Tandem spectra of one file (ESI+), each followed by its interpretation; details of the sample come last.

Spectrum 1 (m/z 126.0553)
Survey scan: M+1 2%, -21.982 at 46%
{"mz": [53.039, 56.050, 70.066, 79.059, 80.050, 84.045, 96.045, 98.060, 126.055], "h": [33, 35, 40, 35, 40, 999, 196, 77, 480], "assignment": ["", "", "C4H8N+ (C2O2 lost)", "", "", "C4H6NO+ (C2H2O lost)", "C5H6NO+ (CH2O lost)", "C5H8NO+ (CO lost)", "C6H8NO2+ (precursor)"]}
-> Composition C6H8NO2+; not identified further. Estimated probability 1.00. tR 8.5 min.

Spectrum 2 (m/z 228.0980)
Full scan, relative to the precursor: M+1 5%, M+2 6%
{"mz": [56.051, 69.034, 73.030, 81.046, 83.061, 85.029, 93.045, 95.061, 97.029, 110.072, 122.072, 129.055, 154.075, 157.050, 167.082, 175.060, 182.093, 210.097, 228.099], "h": [26, 55, 21, 23, 141, 156, 25, 80, 107, 59, 77, 26, 26, 164, 80, 145, 685, 29, 999], "assignment": ["", "C4H5O+", "", "", "C4H7N2+", "C4H5O2+", "", "C5H7N2+", "C5H5O2+", "C5H8N3+", "C6H8N3+", "", "", "C7H9O4+ (C2H5N3 lost)", "C8H11N2O2+ (CH3NO2 lost)", "", "C8H12N3O2+ (CH2O2 lost)", "", "C9H14N3O4+ (precursor)"]}
-> C9H14N3O4+; most likely C9H13N3O4 as [M+H]+. No structure assigned. Class: Carboxylic acids and derivatives. Estimated probability 0.98. tR 10.7 min.
Ranked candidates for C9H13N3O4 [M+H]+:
- COCC(=O)NC(Cc1cnc[nH]1)C(=O)O (29%)
- O=C(O)CCNC(Cc1cnc[nH]1)C(=O)O (in silico) (14%)
- not listed (57%)

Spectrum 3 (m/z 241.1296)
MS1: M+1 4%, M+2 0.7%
{"mz": [68.050, 70.066, 82.066, 95.061, 96.069, 97.077, 107.060, 108.069, 109.076, 116.071, 124.087, 126.067, 126.103, 135.055, 150.103, 153.066, 168.113, 170.092, 179.129, 180.114, 197.140, 212.103, 224.103, 241.130], "h": [41, 25, 16, 52, 122, 33, 15, 10, 235, 15, 26, 9, 75, 8, 17, 31, 30, 134, 8, 23, 51, 24, 54, 999], "assignment": ["C4H6N+", "", "C5H8N+", "C5H7N2+ (piece *Cc1cncn1C)", "", "C5H9N2+ (piece *Cc1cncn1C)", "C6H7N2+", "", "C6H9N2+", "", "C6H10N3+", "", "C6H12N3+", "C7H7N2O+", "C8H12N3+ (C2H5NO3 lost)", "C7H9N2O2+ (piece *C(Cc1cncn1C)C(=O)O)", "C8H14N3O+ (C2H3NO2 lost)", "C7H12N3O2+ (C3H5NO lost)", "C9H15N4+ (CH2O3 lost)", "C9H14N3O+ (CH3NO2 lost)", "C9H17N4O+ (CO2 lost)", "C9H14N3O3+ (CH3N lost)", "C10H14N3O3+ (NH3 lost)", "C10H17N4O3+ (precursor)"]}
-> Level 2: Anserine | C10H16N4O3 | [M+H]+ | Cn1cncc1CC(N=C(O)CCN)C(=O)O. Compound class: Organic acids and derivatives > Peptidomimetics. tR 10.5 min.

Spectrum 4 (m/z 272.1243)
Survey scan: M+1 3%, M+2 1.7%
{"mz": [56.050, 69.034, 81.046, 82.053, 83.061, 93.045, 95.061, 110.072, 156.077, 208.108, 211.108, 226.119, 228.135, 254.114, 272.124], "h": [14, 24, 13, 17, 93, 60, 51, 148, 19, 20, 30, 273, 17, 24, 999], "assignment": ["C3H6N+", "C4H5O+", "C4H5N2+", "", "C4H7N2+", "C5H5N2+", "C5H7N2+", "C5H8N3+", "C6H10N3O2+", "C10H14N3O2+ (CH2O2 + H2O lost)", "C10H15N2O3+ (CH3NO2 lost)", "C10H16N3O3+ (CH2O2 lost)", "C10H18N3O3+ (CO2 lost)", "C11H16N3O4+ (H2O lost)", "C11H18N3O5+ (precursor)"]}
-> Composition C11H18N3O5+; not identified further. Class: Carboxylic acids and derivatives. Estimated probability 0.99. tR 10.6 min.

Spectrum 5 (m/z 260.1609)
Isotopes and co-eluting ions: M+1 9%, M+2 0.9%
{"mz": [56.050, 84.081, 86.061, 114.055, 129.102, 130.086, 147.113, 214.127, 242.150, 260.160], "h": [39, 725, 85, 104, 311, 399, 598, 70, 39, 999], "assignment": ["C3H6N+", "C5H10N+", "C4H8NO+", "C5H8NO2+", "C6H13N2O+", "C6H12NO2+", "C6H15N2O2+", "", "C11H20N3O3+ (H2O lost)", "C11H22N3O4+ (precursor)"]}
-> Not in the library, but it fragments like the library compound (NC(CCCCNC(=O)CCC(N)C(=O)O)C(=O)O) offset by -15.9949 = -O. Formula C11H21N3O4, [M+H]+. Most simply one oxygen fewer (a deoxy form), position undetermined. Treat the relationship as a lead only. tR 10.6 min.

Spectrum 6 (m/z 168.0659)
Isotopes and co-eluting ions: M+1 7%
{"mz": [69.034, 81.034, 81.045, 96.045, 98.061, 122.060, 126.055, 127.050, 138.055, 150.055, 168.065], "h": [41, 42, 76, 624, 120, 74, 287, 74, 999, 90, 328], "assignment": ["C4H5O+ (C4H5NO2 lost)", "C5H5O+ (C3H5NO2 lost)", "", "C5H6NO+ (C3H4O2 lost)", "C5H8NO+ (C3H2O2 lost)", "", "C6H8NO2+ (C2H2O lost)", "", "C7H8NO2+ (CH2O lost)", "C8H8NO2+ (H2O lost)", "C8H10NO3+ (precursor)"]}
-> Level 3: related to the [M+H-2H2O]+ ion of N-acetylglucosamine, CC(O)=NC1C(O)OC(CO)C(O)C1O, with -H2O (-18.0106 Da). Ion formula C8H10NO3+. The formula is firmer than the structure. tR 8.7 min.

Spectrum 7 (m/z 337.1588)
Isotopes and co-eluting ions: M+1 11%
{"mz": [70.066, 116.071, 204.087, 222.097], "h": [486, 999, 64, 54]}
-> Not annotated. tR 9.4 min.

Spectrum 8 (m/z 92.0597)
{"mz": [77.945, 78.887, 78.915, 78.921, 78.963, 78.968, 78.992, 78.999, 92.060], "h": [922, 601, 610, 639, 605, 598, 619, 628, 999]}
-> No confident match or formula. tR 11.2 min.

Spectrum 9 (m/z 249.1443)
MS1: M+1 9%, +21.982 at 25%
{"mz": [56.050, 67.055, 84.081, 96.081, 130.086, 156.102, 158.118, 185.129, 186.113, 203.139, 221.150, 231.134, 249.144], "h": [100, 50, 847, 61, 157, 70, 91, 672, 52, 529, 203, 286, 999], "assignment": ["C3H6N+", "C5H7+", "C5H10N+", "C6H10N+", "C6H12NO2+", "C8H14NO2+ (C2H7NO3 lost)", "C8H16NO2+ (C2H5NO3 lost)", "C9H17N2O2+ (CH2O2 + H2O lost)", "C9H16NO3+ (CH5NO2 lost)", "C9H19N2O3+ (CH2O2 lost)", "C9H21N2O4+ (CO lost)", "C10H19N2O4+ (H2O lost)", "C10H21N2O5+ (precursor)"]}
-> C10H21N2O5+; most likely C10H20N2O5 as [M+H]+. No structure assigned. Class: Carboxylic acids and derivatives. Estimated probability 0.98. tR 11.0 min.

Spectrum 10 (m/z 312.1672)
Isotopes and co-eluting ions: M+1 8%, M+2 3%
{"mz": [68.050, 72.045, 95.061, 96.069, 97.077, 109.076, 124.088, 126.103, 153.066, 170.093, 224.103, 241.130, 251.150, 283.140, 295.140, 312.167], "h": [31, 31, 37, 123, 39, 238, 22, 54, 25, 118, 21, 54, 25, 39, 649, 999], "assignment": ["C4H6N+", "C3H6NO+", "C5H7N2+", "", "C5H9N2+", "C6H9N2+", "", "C6H12N3+", "", "C7H12N3O2+", "", "C10H17N4O3+ (C3H5NO lost)", "", "C12H19N4O4+ (CH3N lost)", "C13H19N4O4+ (NH3 lost)", "C13H22N5O4+ (precursor)"]}
-> C13H22N5O4+; most likely C13H21N5O4 as [M+H]+. No structure assigned. Class: Peptidomimetics. Estimated probability 0.96. tR 10.4 min.
Ranked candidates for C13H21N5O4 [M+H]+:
- Cn1cncc1CC(NC(=O)CCNC(=O)CCN)C(=O)O (in silico) (21%)
- not listed (79%)

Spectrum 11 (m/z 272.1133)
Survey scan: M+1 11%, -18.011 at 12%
{"mz": [69.034, 80.050, 82.066, 87.045, 93.055, 94.066, 108.045, 109.053, 110.061, 120.045, 122.060, 126.055, 138.055, 150.055, 168.066, 182.081, 186.077, 208.097, 224.092, 236.092, 254.102, 272.113], "h": [6, 5, 6, 90, 12, 10, 45, 26, 17, 5, 86, 17, 31, 19, 46, 14, 27, 36, 97, 14, 94, 999], "assignment": ["C4H5O+", "C5H6N+", "C5H8N+", "C4H7O2+", "C3H9O3+", "C6H8N+", "C6H6NO+", "C6H7NO+•", "C6H8NO+", "C7H6NO+", "C7H8NO+", "C6H8NO2+", "C7H8NO2+", "C8H8NO2+", "C8H10NO3+", "C9H12NO3+ (C3H6O3 lost)", "C8H12NO4+ (C4H6O2 lost)", "C11H14NO3+ (CH2O2 + H2O lost)", "C11H14NO4+ (CH4O2 lost)", "C12H14NO4+ (2 H2O lost)", "C12H16NO5+ (H2O lost)", "C12H18NO6+ (precursor)"]}
-> Best ion formula, uncertain: C12H18NO6+. Estimated probability 0.71. tR 9.6 min.

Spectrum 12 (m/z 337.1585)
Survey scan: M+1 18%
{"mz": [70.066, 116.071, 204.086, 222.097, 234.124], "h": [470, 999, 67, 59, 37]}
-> No confident match or formula. tR 9.6 min.

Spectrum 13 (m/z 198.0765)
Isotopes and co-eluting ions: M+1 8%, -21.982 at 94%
{"mz": [53.039, 77.939, 78.895, 78.951, 79.009, 80.050, 96.045, 106.065, 108.045, 112.051, 122.060, 124.040, 126.055, 139.063, 152.017, 152.070, 157.060, 180.065, 198.076], "h": [7, 5, 6, 6, 5, 8, 10, 6, 120, 53, 41, 46, 26, 7, 37, 8, 27, 37, 999], "assignment": ["C4H5+", "", "", "", "", "C5H6N+", "C5H6NO+", "C7H8N+ (C2H4O4 lost)", "C6H6NO+ (C3H6O3 lost)", "", "C7H8NO+ (C2H4O3 lost)", "C6H6NO2+ (C3H6O2 lost)", "C6H8NO2+ (C3H4O2 lost)", "", "", "C8H10NO2+ (CH2O2 lost)", "", "", "C9H12NO4+ (precursor)"]}
-> Composition C9H12NO4+; not identified further. Estimated probability 0.92. tR 8.5 min.

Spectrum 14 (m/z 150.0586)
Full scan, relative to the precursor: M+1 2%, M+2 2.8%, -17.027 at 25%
{"mz": [56.050, 58.996, 61.012, 72.045, 73.029, 77.006, 86.061, 89.006, 104.053, 105.001, 132.066, 133.032, 150.057], "h": [59, 46, 52, 42, 56, 31, 32, 31, 58, 707, 98, 999, 46], "assignment": ["C3H6N+ (C2H6O2S lost)", "C2H3S+ (C3H9NO2 lost)", "C2H5S+ (C3H7NO2 lost)", "C3H6NO+ (C2H6OS lost)", "C3H5O2+ (C2H7NS lost)", "", "", "", "C4H10NS+ (CH2O2 lost)", "C3H5O2S+ (C2H7N lost)", "", "C5H9O2S+ (NH3 lost)", "C5H12NO2S+ (precursor)"]}
-> Composition C5H12NO2S+; not identified further. Class: Carboxylic acids and derivatives. Estimated probability 1.00. tR 10.7 min.

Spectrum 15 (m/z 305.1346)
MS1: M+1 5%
{"mz": [56.050, 57.034, 60.045, 68.050, 70.066, 84.045, 84.081, 88.040, 112.076, 130.050, 142.050, 186.076, 211.108, 241.118, 269.113, 287.123, 305.134], "h": [42, 33, 43, 46, 44, 34, 46, 204, 68, 85, 32, 999, 165, 42, 245, 36, 974], "assignment": ["C3H6N+", "", "C2H6NO+", "C4H6N+", "C4H8N+", "", "C5H10N+", "C3H6NO2+", "C6H10NO+", "C5H8NO3+", "", "C8H12NO4+", "C10H15N2O3+ (C2H6O4 lost)", "C11H17N2O4+ (CH2O2 + H2O lost)", "C12H17N2O5+ (2 H2O lost)", "", "C12H21N2O7+ (precursor)"]}
-> C12H21N2O7+; most likely C12H20N2O7 as [M+H]+. No structure assigned. Class: Carboxylic acids and derivatives. Estimated probability 0.89. tR 11.0 min.

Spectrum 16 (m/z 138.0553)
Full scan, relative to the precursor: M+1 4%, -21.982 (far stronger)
{"mz": [69.034, 82.066, 96.045, 97.029, 110.060, 138.055], "h": [210, 102, 893, 66, 28, 999], "assignment": ["C4H5O+ (C3H3NO lost)", "C5H8N+ (C2O2 lost)", "C5H6NO+ (C2H2O lost)", "C5H5O2+ (C2H3N lost)", "", "C7H8NO2+ (precursor)"]}
-> Composition C7H8NO2+; not identified further. Estimated probability 1.00. tR 9.8 min.

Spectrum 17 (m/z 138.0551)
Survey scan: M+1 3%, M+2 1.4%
{"mz": [53.040, 63.018, 65.039, 67.055, 68.050, 69.034, 78.034, 82.066, 91.040, 92.050, 93.058, 94.066, 96.045, 110.060, 138.055], "h": [5, 8, 10, 7, 5, 24, 10, 9, 12, 45, 10, 104, 116, 63, 999], "assignment": ["C4H5+ (C3H3NO2 lost)", "", "C5H5+ (C2H3NO2 lost)", "C5H7+ (C2HNO2 lost)", "C4H6N+ (C3H2O2 lost)", "C4H5O+ (C3H3NO lost)", "C5H4N+ (C2H4O2 lost)", "C5H8N+ (C2O2 lost)", "", "C6H6N+ (CH2O2 lost)", "", "C6H8N+ (CO2 lost)", "C5H6NO+ (C2H2O lost)", "C6H8NO+ (CO lost)", "C7H8NO2+ (precursor)"]}
-> Composition C7H8NO2+; not identified further. Class: Pyridines and derivatives. Estimated probability 1.00. tR 8.4 min.

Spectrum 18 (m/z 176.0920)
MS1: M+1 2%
{"mz": [55.055, 56.050, 58.066, 68.050, 69.034, 76.040, 83.050, 84.045, 84.081, 86.061, 86.081, 86.116, 87.045, 88.076, 90.056, 94.065, 99.094, 101.060, 107.867, 112.076, 114.055, 116.071, 129.105, 130.086, 130.123, 140.071, 158.081, 176.092], "h": [21, 21, 122, 23, 20, 20, 14, 18, 52, 14, 21, 14, 94, 54, 39, 44, 15, 54, 16, 277, 13, 24, 14, 397, 21, 47, 182, 999], "assignment": ["C4H7+", "C3H6N+", "C3H8N+", "C4H6N+", "C4H5O+", "C2H6NO2+", "", "C4H6NO+ (C3H8O3 lost)", "C5H10N+ (C2H4O4 lost)", "", "", "", "C4H7O2+ (C3H7NO2 lost)", "C4H10NO+ (C3H4O3 lost)", "C3H8NO2+ (C4H6O2 lost)", "C6H8N+ (CH6O4 lost)", "", "C5H9O2+ (C2H5NO2 lost)", "", "C6H10NO+ (CH2O2 + H2O lost)", "", "C5H10NO2+ (C2H4O2 lost)", "", "C6H12NO2+ (CH2O2 lost)", "", "C7H10NO2+ (2 H2O lost)", "C7H12NO3+ (H2O lost)", "C7H14NO4+ (precursor)"]}
-> C7H14NO4+; most likely C7H13NO4 as [M+H]+. No structure assigned. Class: Carboxylic acids and derivatives. Estimated probability 0.92. tR 9.8 min.
Ranked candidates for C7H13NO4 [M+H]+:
- CC(CC(=O)O)NC(C)C(=O)O (6%)
- 2-(1-carboxyethylamino)-2-methylpropanoic acid, CC(NC(C)(C)C(=O)O)C(=O)O (4%)
- not listed (90%)

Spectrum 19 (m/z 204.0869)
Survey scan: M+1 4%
{"mz": [56.050, 60.045, 68.050, 69.034, 70.066, 74.061, 80.050, 81.034, 84.045, 90.056, 96.045, 97.029, 98.061, 109.029, 126.055, 127.039, 138.055, 140.071, 144.066, 158.081, 168.066, 186.076, 204.087], "h": [47, 87, 34, 50, 35, 35, 39, 52, 241, 63, 250, 75, 128, 49, 565, 45, 999, 68, 551, 87, 252, 383, 133], "assignment": ["C3H6N+", "C2H6NO+", "C4H6N+", "C4H5O+", "C4H8N+", "", "C5H6N+", "C5H5O+", "C4H6NO+", "", "C5H6NO+", "C5H5O2+", "C5H8NO+", "C6H5O2+ (C2H9NO3 lost)", "C6H8NO2+ (C2H6O3 lost)", "C6H7O3+ (C2H7NO2 lost)", "C7H8NO2+ (CH6O3 lost)", "", "C6H10NO3+ (C2H4O2 lost)", "", "C8H10NO3+ (2 H2O lost)", "C8H12NO4+ (H2O lost)", "C8H14NO5+ (precursor)"]}
-> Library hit: N-acetylglucosamine; C8H15NO6; [M+H-H2O]+; C1(O)C(CO)OC(O)C(N=C(C)O)C1O. The isomer N-Acetyl-D-Mannosamine (CC(O)=NC(C=O)C(O)C(O)C(O)CO) fits about as well. Belongs to Organic oxygen compounds / Organooxygen compounds. tR 9.6 min.

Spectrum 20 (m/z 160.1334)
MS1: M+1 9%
{"mz": [55.055, 58.066, 59.050, 60.082, 83.050, 101.060, 160.133], "h": [130, 7, 27, 149, 33, 183, 999], "assignment": ["C4H7+", "", "C3H7O+", "C3H10N+", "C5H7O+ (C3H11NO lost)", "C5H9O2+ (C3H9N lost)", "C8H18NO2+ (precursor)"]}
-> Composition C8H18NO2+; not identified further. Estimated probability 1.00. tR 9.9 min.

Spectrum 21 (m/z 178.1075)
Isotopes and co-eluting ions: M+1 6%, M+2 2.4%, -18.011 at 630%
{"mz": [62.061, 70.066, 71.050, 114.092, 132.102, 160.097, 178.107], "h": [300, 71, 320, 109, 561, 33, 999], "assignment": ["C2H8NO+", "C4H8N+", "C4H7O+", "C6H12NO+ (CH2O2 + H2O lost)", "C6H14NO2+ (CH2O2 lost)", "C7H14NO3+ (H2O lost)", "C7H16NO4+ (precursor)"]}
-> C7H16NO4+; most likely C7H15NO4 as [M+H]+. No structure assigned. Class: Carboxylic acids and derivatives. Estimated probability 0.99. tR 9.5 min.

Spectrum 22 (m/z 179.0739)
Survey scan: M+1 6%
{"mz": [55.055, 57.034, 99.045, 107.885, 117.055, 179.076], "h": [178, 174, 91, 32, 999, 175], "assignment": ["C4H7+", "C3H5O+", "C5H7O2+ (C2H8OS lost)", "", "C5H9O3+ (piece *CCC(O)CC(=O)O)", "C7H15O3S+ (precursor)"]}
-> Best structure, with high confidence: (4-carboxy-3-hydroxybutyl)-dimethylsulfanium, C[S+](C)CCC(O)CC(=O)O (C7H15O3S, [M]+). Class: Hydroxy acids and derivatives. Estimated probability 0.98. tR 11.1 min.
Ranked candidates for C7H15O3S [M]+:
- (4-carboxy-3-hydroxybutyl)-dimethylsulfanium, C[S+](C)CCC(O)CC(=O)O (98%)
- not listed (2%)

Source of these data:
Source: Homo sapiens
MS platform: Thermo Q Exactive HF hybrid Orbitrap
Study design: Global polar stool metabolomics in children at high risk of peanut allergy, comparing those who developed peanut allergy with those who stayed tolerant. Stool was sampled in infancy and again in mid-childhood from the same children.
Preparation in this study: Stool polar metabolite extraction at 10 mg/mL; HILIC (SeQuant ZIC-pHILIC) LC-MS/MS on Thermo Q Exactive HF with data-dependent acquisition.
Material: feces
Clinical group: peanut allergic
This injection: chromatography: HILIC; SeQuant ZIC-pHILIC (150 x 2.1 mm,5um); allergic infant: Allergic 8 yrs
Title: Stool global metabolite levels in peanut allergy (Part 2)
